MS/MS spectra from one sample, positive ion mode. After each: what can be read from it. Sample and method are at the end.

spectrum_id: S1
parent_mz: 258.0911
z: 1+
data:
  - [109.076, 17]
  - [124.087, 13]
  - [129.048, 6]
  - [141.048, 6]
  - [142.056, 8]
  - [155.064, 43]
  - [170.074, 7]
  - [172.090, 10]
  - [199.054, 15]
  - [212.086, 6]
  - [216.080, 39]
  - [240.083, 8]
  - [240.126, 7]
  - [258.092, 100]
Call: Ion C10H16N3O3S+, likely [M+H]+ of C10H15N3O3S; structure open. (p = 0.98). Retention time: 0.9 min.
Peaks: 109.076 C6H9N2+; 124.087 C6H10N3+; 129.048 C5H9N2S+; 141.048 C6H9N2S+; 155.064 C7H11N2S+; 170.074 C7H12N3S+; 172.090 C7H14N3S+; 199.054 C8H11N2O2S+; 212.086 C9H14N3OS+; 216.080 C8H14N3O2S+; 258.092 precursor

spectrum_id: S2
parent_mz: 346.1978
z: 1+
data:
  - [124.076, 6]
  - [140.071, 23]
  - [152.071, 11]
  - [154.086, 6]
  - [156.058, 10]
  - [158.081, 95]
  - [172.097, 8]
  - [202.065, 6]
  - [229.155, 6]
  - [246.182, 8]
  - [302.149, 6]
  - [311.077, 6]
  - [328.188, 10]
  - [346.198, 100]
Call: Ion C15H28N3O6+, likely [M+H]+ of C15H27N3O6; structure open. Class: Carboxylic acids and derivatives. (p = 0.92). Retention time: 0.9 min.
Chance of each structure for C15H27N3O6 [M+H]+: 22% O=C(O)CCC(=O)NCCCCNCCCNC(=O)CCC(=O)O (in silico); 78% something else
Peaks: 124.076 C7H10NO+; 140.071 C7H10NO2+; 152.071 C8H10NO2+; 154.086 C8H12NO2+; 158.081 C7H12NO3+; 172.097 C8H14NO3+; 229.155 C11H21N2O3+; 246.182 C11H24N3O3+; 328.188 C15H26N3O5+; 346.198 precursor

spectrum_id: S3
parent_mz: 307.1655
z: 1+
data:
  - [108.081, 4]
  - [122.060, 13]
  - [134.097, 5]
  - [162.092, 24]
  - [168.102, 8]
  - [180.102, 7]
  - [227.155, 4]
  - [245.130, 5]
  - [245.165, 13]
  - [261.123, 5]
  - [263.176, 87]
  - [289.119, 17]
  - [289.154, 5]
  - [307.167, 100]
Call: Best ion formula, uncertain: C16H23N2O4+. Another ion of the same compound would help confirm this. (p = 0.70). Retention time: 1.0 min.
Peaks: 108.081 C7H10N+; 122.060 C7H8NO+; 134.097 C9H12N+; 162.092 C10H12NO+; 168.102 C9H14NO2+; 180.102 C10H14NO2+; 227.155 C15H19N2+; 245.130 C14H17N2O2+; 245.165 C15H21N2O+; 261.123 C14H17N2O3+; 263.176 C15H23N2O2+; 307.167 precursor

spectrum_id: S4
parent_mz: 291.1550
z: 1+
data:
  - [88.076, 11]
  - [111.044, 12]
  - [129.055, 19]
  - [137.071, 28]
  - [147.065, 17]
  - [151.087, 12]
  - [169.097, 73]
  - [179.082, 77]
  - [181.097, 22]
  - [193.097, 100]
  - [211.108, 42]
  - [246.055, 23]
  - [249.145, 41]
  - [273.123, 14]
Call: Ion C12H23N2O6+, likely [M+H]+ of C12H22N2O6; structure open. (p = 0.93). Retention time: 1.1 min.
Peaks: 88.076 C4H10NO+; 111.044 C6H7O2+; 129.055 C6H9O3+; 137.071 C7H9N2O+; 147.065 C6H11O4+; 151.087 C8H11N2O+; 169.097 C8H13N2O2+; 179.082 C9H11N2O2+; 181.097 C9H13N2O2+; 193.097 C10H13N2O2+; 211.108 C10H15N2O3+; 249.145 C10H21N2O5+

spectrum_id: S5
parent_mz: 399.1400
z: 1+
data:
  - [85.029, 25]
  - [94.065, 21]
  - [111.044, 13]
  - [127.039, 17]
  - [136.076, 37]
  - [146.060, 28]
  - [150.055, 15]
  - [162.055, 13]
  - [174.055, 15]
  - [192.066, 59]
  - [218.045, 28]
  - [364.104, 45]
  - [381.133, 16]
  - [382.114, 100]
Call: Ion C17H23N2O9+, likely [M+H]+ of C17H22N2O9; structure open. Class: Organooxygen compounds. (p = 0.97). Retention time: 1.2 min.
Peaks: 85.029 C4H5O2+; 94.065 C6H8N+; 111.044 C6H7O2+; 127.039 C6H7O3+; 136.076 C8H10NO+; 146.060 C9H8NO+; 150.055 C8H8NO2+; 162.055 C9H8NO2+; 174.055 C10H8NO2+; 192.066 C10H10NO3+; 218.045 C11H8NO4+; 382.114 C17H20NO9+

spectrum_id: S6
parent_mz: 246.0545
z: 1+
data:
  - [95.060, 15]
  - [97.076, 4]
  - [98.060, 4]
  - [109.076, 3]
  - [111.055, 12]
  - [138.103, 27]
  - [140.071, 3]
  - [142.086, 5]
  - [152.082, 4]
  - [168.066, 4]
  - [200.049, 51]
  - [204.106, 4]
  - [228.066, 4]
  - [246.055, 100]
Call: Best ion formula, uncertain: C8H12N3O4S+. (p = 0.89). Retention time: 1.3 min.
Peaks: 95.060 C5H7N2+; 97.076 C5H9N2+; 98.060 C5H8NO+; 109.076 C6H9N2+; 111.055 C5H7N2O+; 138.103 C7H12N3+; 140.071 C7H10NO2+; 142.086 C7H12NO2+; 152.082 C7H10N3O+; 168.066 C8H10NO3+; 200.049 C7H10N3O2S+; 246.055 precursor

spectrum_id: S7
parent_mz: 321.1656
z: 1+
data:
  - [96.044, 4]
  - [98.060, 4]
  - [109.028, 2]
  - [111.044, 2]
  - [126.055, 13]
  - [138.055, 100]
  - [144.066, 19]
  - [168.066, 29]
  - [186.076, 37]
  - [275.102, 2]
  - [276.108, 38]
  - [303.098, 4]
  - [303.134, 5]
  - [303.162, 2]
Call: Composition C13H25N2O7+; not identified further. Class: Organooxygen compounds. (p = 1.00). Retention time: 1.5 min.
Peaks: 98.060 C5H8NO+; 126.055 C6H8NO2+; 138.055 C7H8NO2+; 144.066 C6H10NO3+; 168.066 C8H10NO3+; 186.076 C8H12NO4+; 276.108 C11H18NO7+

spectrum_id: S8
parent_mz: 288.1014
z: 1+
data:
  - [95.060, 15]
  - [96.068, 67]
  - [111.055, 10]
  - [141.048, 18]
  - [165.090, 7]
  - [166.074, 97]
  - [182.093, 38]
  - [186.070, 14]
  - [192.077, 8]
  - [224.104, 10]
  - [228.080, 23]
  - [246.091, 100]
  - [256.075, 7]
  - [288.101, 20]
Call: Ion C11H18N3O4S+, likely [M+H]+ of C11H17N3O4S; structure open. Class: Carboxylic acids and derivatives. (p = 0.88). Retention time: 1.5 min.
Peaks: 95.060 C5H7N2+; 111.055 C5H7N2O+; 141.048 C6H9N2S+; 166.074 C8H10N2O2+•; 182.093 C8H12N3O2+; 186.070 C7H12N3OS+; 192.077 C9H10N3O2+; 228.080 C9H14N3O2S+; 246.091 C9H16N3O3S+; 256.075 C10H14N3O3S+; 288.101 precursor

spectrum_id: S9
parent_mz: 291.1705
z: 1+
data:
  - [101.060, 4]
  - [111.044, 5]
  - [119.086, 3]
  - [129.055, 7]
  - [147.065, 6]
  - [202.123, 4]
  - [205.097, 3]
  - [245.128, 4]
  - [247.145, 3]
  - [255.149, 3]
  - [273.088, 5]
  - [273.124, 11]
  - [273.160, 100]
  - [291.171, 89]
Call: Composition C16H23N2O3+; not identified further. (p = 0.99). Retention time: 2.0 min.
Chance of each structure for C16H22N2O3 [M+H]+: 23% Procaterol, CCC(NC(C)C)C(O)c1ccc(O)c2nc(O)ccc12; 77% something else
Peaks: 101.060 C5H9O2+; 111.044 C6H7O2+; 129.055 C6H9O3+; 202.123 C13H16NO+; 245.128 C14H17N2O2+; 273.160 C16H21N2O2+; 291.171 precursor

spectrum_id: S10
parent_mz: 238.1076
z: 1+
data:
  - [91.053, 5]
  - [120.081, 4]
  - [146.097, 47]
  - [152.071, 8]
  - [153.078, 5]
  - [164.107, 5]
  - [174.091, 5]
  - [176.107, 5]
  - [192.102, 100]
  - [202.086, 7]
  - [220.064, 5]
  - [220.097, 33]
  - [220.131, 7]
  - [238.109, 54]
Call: Ion C12H16NO4+, likely [M+H]+ of C12H15NO4; structure open. Class: Carboxylic acids and derivatives. (p = 0.97). Retention time: 2.2 min.
Peaks: 120.081 C8H10N+; 146.097 C10H12N+; 152.071 C8H10NO2+; 164.107 C10H14NO+; 174.091 C11H12NO+; 176.107 C11H14NO+; 192.102 C11H14NO2+; 202.086 C12H12NO2+; 220.097 C12H14NO3+; 238.109 precursor

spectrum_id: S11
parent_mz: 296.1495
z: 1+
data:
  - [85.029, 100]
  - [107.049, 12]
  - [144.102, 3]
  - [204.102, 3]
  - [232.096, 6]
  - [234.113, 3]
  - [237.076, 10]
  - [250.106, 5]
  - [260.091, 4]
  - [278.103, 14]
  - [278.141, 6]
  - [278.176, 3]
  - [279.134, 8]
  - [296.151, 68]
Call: Composition C15H22NO5+; not identified further. Class: Fatty Acyls. (p = 1.00). Retention time: 2.6 min.
Peaks: 85.029 C4H5O2+; 107.049 C7H7O+; 237.076 C12H13O5+; 296.151 precursor

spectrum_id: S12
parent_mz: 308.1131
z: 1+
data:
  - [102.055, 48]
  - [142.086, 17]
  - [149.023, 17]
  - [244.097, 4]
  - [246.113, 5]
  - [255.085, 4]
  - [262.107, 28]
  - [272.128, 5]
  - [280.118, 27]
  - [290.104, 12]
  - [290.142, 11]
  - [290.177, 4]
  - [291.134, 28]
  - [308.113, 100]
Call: Composition C15H18NO6+; not identified further. (p = 0.99). Retention time: 2.7 min.
Peaks: 102.055 C4H8NO2+; 142.086 C7H12NO2+; 149.023 C8H5O3+; 244.097 C14H14NO3+; 246.113 C14H16NO3+; 262.107 C14H16NO4+; 280.118 C14H18NO5+; 308.113 precursor

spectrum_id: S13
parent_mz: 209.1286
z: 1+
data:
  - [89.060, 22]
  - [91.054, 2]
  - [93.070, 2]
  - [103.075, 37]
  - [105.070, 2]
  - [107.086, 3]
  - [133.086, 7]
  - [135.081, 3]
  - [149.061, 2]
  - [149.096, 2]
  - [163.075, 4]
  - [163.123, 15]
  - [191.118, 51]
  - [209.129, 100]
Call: Composition C11H17N2O2+; not identified further. (p = 0.99). Retention time: 2.8 min.
Peaks: 93.070 C7H9+; 103.075 C5H11O2+; 105.070 C8H9+; 107.086 C8H11+; 135.081 C9H11O+; 149.061 C9H9O2+; 163.075 C10H11O2+; 163.123 C10H15N2+; 191.118 C11H15N2O+; 209.129 precursor

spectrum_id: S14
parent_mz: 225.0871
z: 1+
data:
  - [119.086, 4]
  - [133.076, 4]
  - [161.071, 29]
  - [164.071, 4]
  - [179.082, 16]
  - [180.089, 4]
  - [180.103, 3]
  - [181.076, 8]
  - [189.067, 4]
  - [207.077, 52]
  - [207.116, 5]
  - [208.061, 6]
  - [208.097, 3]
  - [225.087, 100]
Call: Ion C10H13N2O4+, likely [M+H]+ of C10H12N2O4; structure open. (p = 0.92). Retention time: 3.2 min.
Peaks: 119.086 C9H11+; 133.076 C8H9N2+; 161.071 C9H9N2O+; 164.071 C9H10NO2+; 179.082 C9H11N2O2+; 189.067 C10H9N2O2+; 207.077 C10H11N2O3+; 208.061 C10H10NO4+; 225.087 precursor

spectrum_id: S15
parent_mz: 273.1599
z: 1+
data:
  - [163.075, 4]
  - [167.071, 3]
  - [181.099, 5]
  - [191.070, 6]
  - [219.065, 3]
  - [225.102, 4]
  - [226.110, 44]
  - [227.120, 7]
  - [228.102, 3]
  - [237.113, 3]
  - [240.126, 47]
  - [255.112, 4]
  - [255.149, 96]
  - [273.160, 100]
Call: Ion C16H21N2O2+, likely [M+H]+ of C16H20N2O2; structure open. (p = 0.93). Retention time: 3.2 min.
Peaks: 225.102 C14H13N2O+; 226.110 C14H14N2O+•; 240.126 C15H16N2O+•; 255.149 C16H19N2O+; 273.160 precursor

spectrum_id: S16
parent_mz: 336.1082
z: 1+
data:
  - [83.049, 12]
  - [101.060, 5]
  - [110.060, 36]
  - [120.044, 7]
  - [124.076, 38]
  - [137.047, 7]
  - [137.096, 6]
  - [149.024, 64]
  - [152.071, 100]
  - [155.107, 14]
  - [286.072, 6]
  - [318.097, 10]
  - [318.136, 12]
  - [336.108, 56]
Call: Ion C16H18NO7+, likely [M+H]+ of C16H17NO7; structure open. (p = 0.83). Retention time: 3.9 min.
Peaks: 83.049 C5H7O+; 101.060 C5H9O2+; 110.060 C6H8NO+; 120.044 C7H6NO+; 124.076 C7H10NO+; 137.096 C9H13O+; 149.024 C8H5O3+; 152.071 C8H10NO2+; 286.072 C15H12NO5+; 318.097 C16H16NO6+; 336.108 precursor

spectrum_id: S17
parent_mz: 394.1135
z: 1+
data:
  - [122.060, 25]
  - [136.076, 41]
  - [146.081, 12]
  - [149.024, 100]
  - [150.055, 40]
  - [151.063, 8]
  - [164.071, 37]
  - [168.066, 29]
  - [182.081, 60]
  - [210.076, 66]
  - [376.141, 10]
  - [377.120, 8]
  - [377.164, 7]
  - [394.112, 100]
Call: Ion C18H20NO9+, likely [M+H]+ of C18H19NO9; structure open. (p = 0.70). Retention time: 4.0 min.
Peaks: 122.060 C7H8NO+; 136.076 C8H10NO+; 146.081 C6H12NO3+; 149.024 C8H5O3+; 150.055 C8H8NO2+; 164.071 C9H10NO2+; 168.066 C8H10NO3+; 182.081 C9H12NO3+; 210.076 C10H12NO4+; 394.112 precursor

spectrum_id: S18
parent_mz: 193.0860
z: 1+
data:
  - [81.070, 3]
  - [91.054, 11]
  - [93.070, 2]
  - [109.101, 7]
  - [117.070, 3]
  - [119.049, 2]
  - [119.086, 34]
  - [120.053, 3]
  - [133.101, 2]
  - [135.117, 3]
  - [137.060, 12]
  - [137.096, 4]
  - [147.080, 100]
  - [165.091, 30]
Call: Composition C11H13O3+; not identified further. (p = 1.00). Retention time: 4.3 min.
Peaks: 91.054 C7H7+; 109.101 C8H13+; 119.086 C9H11+; 137.060 C8H9O2+; 137.096 C9H13O+; 147.080 C10H11O+; 165.091 C10H13O2+

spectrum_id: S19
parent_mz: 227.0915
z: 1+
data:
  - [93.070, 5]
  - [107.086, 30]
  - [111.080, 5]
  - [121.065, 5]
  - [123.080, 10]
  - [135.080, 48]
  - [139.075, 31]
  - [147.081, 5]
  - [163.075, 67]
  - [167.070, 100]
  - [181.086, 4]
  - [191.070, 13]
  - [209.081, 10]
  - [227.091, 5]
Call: Composition C11H15O5+; not identified further. (p = 1.00). Retention time: 4.8 min.
Peaks: 93.070 C7H9+; 107.086 C8H11+; 111.080 C7H11O+; 121.065 C8H9O+; 123.080 C8H11O+; 135.080 C9H11O+; 139.075 C8H11O2+; 147.081 C10H11O+; 163.075 C10H11O2+; 167.070 C9H11O3+; 181.086 C10H13O3+; 191.070 C11H11O3+; 209.081 C11H13O4+; 227.091 precursor

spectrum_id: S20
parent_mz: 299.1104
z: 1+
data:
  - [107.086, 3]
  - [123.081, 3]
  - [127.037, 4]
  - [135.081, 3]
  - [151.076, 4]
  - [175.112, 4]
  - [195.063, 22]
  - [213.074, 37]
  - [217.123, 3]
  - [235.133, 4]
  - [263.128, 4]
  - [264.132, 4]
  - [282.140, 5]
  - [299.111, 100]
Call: Ion C12H20NaO7+, likely [M+Na]+ of C12H20O7; structure open. (p = 0.95). Retention time: 5.1 min.
Chance of each structure for C12H20O7 [M+Na]+: 49% 3R-[3R-(3R-Hydroxybutyryloxy)-butyryloxy)buteric acid, CC(O)CC(=O)OC(C)CC(=O)OC(C)CC(=O)O; 51% something else
Peaks: 107.086 C8H11+; 123.081 C8H11O+; 127.037 C4H8NaO3+; 135.081 C9H11O+; 151.076 C9H11O2+; 195.063 C8H12NaO4+; 213.074 C8H14NaO5+; 299.111 precursor

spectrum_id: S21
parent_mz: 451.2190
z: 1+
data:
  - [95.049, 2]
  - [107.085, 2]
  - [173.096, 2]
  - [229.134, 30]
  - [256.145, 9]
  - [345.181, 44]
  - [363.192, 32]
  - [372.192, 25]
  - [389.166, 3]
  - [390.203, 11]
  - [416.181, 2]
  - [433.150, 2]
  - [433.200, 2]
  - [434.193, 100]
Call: Best ion formula, uncertain: C21H31N4O7+. (p = 0.55). Retention time: 5.2 min.
Peaks: 229.134 C14H17N2O+; 256.145 C15H18N3O+; 345.181 C19H25N2O4+; 363.192 C19H27N2O5+; 372.192 C20H26N3O4+; 390.203 C20H28N3O5+; 434.193 C21H28N3O7+

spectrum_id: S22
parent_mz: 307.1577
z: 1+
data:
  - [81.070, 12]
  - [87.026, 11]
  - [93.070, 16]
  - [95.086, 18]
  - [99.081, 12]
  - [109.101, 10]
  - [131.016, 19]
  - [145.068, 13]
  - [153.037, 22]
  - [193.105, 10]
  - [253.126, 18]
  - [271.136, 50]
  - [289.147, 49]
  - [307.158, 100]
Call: Level 4: C14H27O5S+. Retention time: 5.2 min.
Peaks: 81.070 C6H9+; 87.026 C4H7S+; 93.070 C7H9+; 95.086 C7H11+; 99.081 C6H11O+; 109.101 C8H13+; 131.016 C5H7O2S+; 145.068 C7H13OS+; 153.037 C8H9OS+; 193.105 C12H17S+; 253.126 C14H21O2S+; 271.136 C14H23O3S+; 289.147 C14H25O4S+; 307.158 precursor

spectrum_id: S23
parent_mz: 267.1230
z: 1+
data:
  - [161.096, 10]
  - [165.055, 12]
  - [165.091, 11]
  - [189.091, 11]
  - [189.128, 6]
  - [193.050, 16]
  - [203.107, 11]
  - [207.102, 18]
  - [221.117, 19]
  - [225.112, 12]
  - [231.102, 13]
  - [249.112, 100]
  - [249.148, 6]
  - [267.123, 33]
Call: Ion C14H19O5+, likely [M+H]+ of C14H18O5; structure open. (p = 0.81). Retention time: 6.0 min.
Peaks: 161.096 C11H13O+; 165.055 C9H9O3+; 165.091 C10H13O2+; 189.091 C12H13O2+; 189.128 C13H17O+; 193.050 C10H9O4+; 203.107 C13H15O2+; 207.102 C12H15O3+; 221.117 C13H17O3+; 225.112 C12H17O4+; 231.102 C14H15O3+; 249.112 C14H17O4+; 267.123 precursor

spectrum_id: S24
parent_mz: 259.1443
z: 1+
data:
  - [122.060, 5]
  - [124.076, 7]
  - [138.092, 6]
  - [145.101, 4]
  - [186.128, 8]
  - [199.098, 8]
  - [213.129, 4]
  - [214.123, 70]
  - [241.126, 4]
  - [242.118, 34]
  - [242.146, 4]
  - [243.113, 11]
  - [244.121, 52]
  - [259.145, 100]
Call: Ion C15H19N2O2+, likely [M+H]+ of C15H18N2O2; structure open. (p = 0.91). Retention time: 6.1 min.
Peaks: 122.060 C7H8NO+; 124.076 C7H10NO+; 138.092 C8H12NO+; 145.101 C11H13+; 186.128 C13H16N+; 214.123 C14H16NO+; 242.118 C15H16NO2+; 243.113 C14H15N2O2+; 244.121 C14H16N2O2+•; 259.145 precursor

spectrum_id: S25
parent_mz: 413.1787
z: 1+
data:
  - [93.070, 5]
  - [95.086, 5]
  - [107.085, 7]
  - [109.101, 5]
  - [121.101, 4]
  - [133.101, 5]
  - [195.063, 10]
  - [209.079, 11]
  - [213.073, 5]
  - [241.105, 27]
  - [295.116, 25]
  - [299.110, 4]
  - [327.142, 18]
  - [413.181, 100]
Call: Ion C18H30NaO9+, likely [M+Na]+ of C18H30O9; structure open. (p = 0.96). Retention time: 7.8 min.
Peaks: 93.070 C7H9+; 95.086 C7H11+; 107.085 C8H11+; 109.101 C8H13+; 121.101 C9H13+; 133.101 C10H13+; 195.063 C8H12NaO4+; 209.079 C9H14NaO4+; 213.073 C8H14NaO5+; 241.105 C10H18NaO5+; 295.116 C13H20NaO6+; 299.110 C12H20NaO7+; 327.142 C14H24NaO7+; 413.181 precursor

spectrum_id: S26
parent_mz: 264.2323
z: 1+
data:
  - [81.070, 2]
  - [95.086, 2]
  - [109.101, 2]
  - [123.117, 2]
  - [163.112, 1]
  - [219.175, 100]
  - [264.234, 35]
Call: Composition C17H30NO+; not identified further. Class: Benzene and substituted derivatives. (p = 0.99). Retention time: 7.8 min.
Peaks: 219.175 C15H23O+; 264.234 precursor

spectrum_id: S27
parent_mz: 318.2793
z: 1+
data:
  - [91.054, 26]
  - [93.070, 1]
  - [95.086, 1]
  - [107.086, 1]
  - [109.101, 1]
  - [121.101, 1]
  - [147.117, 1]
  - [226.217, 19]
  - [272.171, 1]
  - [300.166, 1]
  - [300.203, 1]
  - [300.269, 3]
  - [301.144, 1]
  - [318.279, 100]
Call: Composition C21H36NO+; not identified further. (p = 1.00). Retention time: 7.8 min.
Peaks: 91.054 C7H7+; 95.086 C7H11+; 226.217 C14H28NO+; 300.269 C21H34N+; 318.279 precursor

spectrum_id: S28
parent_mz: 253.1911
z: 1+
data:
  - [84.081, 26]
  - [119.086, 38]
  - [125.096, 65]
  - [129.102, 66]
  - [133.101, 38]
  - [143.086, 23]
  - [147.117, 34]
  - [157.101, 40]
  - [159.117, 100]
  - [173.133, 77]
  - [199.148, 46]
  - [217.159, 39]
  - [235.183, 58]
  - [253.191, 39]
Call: Best ion formula, uncertain: C14H25N2O2+. (p = 0.56). Retention time: 7.8 min.
Peaks: 84.081 C5H10N+; 119.086 C9H11+; 125.096 C8H13O+; 129.102 C6H13N2O+; 133.101 C10H13+; 143.086 C11H11+; 147.117 C11H15+; 157.101 C12H13+; 159.117 C12H15+; 173.133 C13H17+; 253.191 precursor

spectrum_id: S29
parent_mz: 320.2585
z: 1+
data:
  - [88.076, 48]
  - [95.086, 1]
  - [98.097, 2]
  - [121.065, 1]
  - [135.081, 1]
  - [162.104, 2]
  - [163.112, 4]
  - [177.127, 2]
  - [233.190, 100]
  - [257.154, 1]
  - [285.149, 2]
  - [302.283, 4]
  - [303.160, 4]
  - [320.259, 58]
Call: Ion C20H34NO2+, likely [M+H]+ of C20H33NO2; structure open. Class: Benzene and substituted derivatives. (p = 0.99). Retention time: 8.4 min.
Chance of each structure for C20H33NO2 [M+H]+: 13% Cc1cc(C(C)(C)CC(C)(C)C)cc(CN2CCOCC2)c1O; 87% something else
Peaks: 88.076 C4H10NO+; 163.112 C11H15O+; 233.190 C16H25O+; 320.259 precursor

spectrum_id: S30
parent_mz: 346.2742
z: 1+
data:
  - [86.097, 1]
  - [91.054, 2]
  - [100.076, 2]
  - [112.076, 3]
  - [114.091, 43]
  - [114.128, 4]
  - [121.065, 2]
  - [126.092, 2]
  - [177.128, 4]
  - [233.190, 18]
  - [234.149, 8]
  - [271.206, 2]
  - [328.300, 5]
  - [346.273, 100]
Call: Composition C22H36NO2+; not identified further. (p = 0.98). Retention time: 9.4 min.
Peaks: 91.054 C7H7+; 100.076 C5H10NO+; 112.076 C6H10NO+; 114.091 C6H12NO+; 114.128 C7H16N+; 121.065 C8H9O+; 126.092 C7H12NO+; 177.128 C12H17O+; 233.190 C16H25O+; 234.149 C14H20NO2+; 271.206 C19H27O+; 346.273 precursor

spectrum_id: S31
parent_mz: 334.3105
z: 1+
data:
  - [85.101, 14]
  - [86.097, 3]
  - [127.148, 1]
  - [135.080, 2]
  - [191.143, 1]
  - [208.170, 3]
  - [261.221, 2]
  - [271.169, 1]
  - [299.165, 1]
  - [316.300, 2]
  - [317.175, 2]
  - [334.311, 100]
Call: Composition C22H40NO+; not identified further. Class: Benzene and substituted derivatives. (p = 0.99). Retention time: 9.5 min.
Peaks: 85.101 C6H13+; 86.097 C5H12N+; 127.148 C9H19+; 135.080 C9H11O+; 191.143 C13H19O+; 208.170 C13H22NO+; 261.221 C18H29O+; 316.300 C22H38N+; 334.311 precursor

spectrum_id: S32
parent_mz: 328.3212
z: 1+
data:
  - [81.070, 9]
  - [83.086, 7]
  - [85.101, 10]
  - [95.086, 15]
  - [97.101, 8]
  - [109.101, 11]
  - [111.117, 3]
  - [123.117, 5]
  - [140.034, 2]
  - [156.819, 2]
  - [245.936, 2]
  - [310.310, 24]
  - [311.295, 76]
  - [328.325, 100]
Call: Level 3: related to the [M+H]+ ion of Heptadecanoyl Ethanolamide, CCCCCCCCCCCCCCCCC(=O)NCCO, with +CH2 (+14.0157 Da). Likely C20H41NO2, observed as [M+H]+. Probably one more CH2 (methylated form or homolog); the site is not known. The link is tentative. Retention time: 11.5 min.
Peaks: 81.070 C6H9+; 83.086 C6H11+; 85.101 C6H13+; 95.086 C7H11+; 97.101 C7H13+; 109.101 C8H13+; 111.117 C8H15+; 123.117 C9H15+; 310.310 C20H40NO+; 311.295 C20H39O2+

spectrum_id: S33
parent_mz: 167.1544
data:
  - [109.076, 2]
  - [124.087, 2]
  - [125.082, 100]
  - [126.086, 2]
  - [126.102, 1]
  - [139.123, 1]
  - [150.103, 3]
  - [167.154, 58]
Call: No annotation. Retention time: 11.7 min.

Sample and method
Source given for the study: environmental samples
MS platform: Q Exactive
Study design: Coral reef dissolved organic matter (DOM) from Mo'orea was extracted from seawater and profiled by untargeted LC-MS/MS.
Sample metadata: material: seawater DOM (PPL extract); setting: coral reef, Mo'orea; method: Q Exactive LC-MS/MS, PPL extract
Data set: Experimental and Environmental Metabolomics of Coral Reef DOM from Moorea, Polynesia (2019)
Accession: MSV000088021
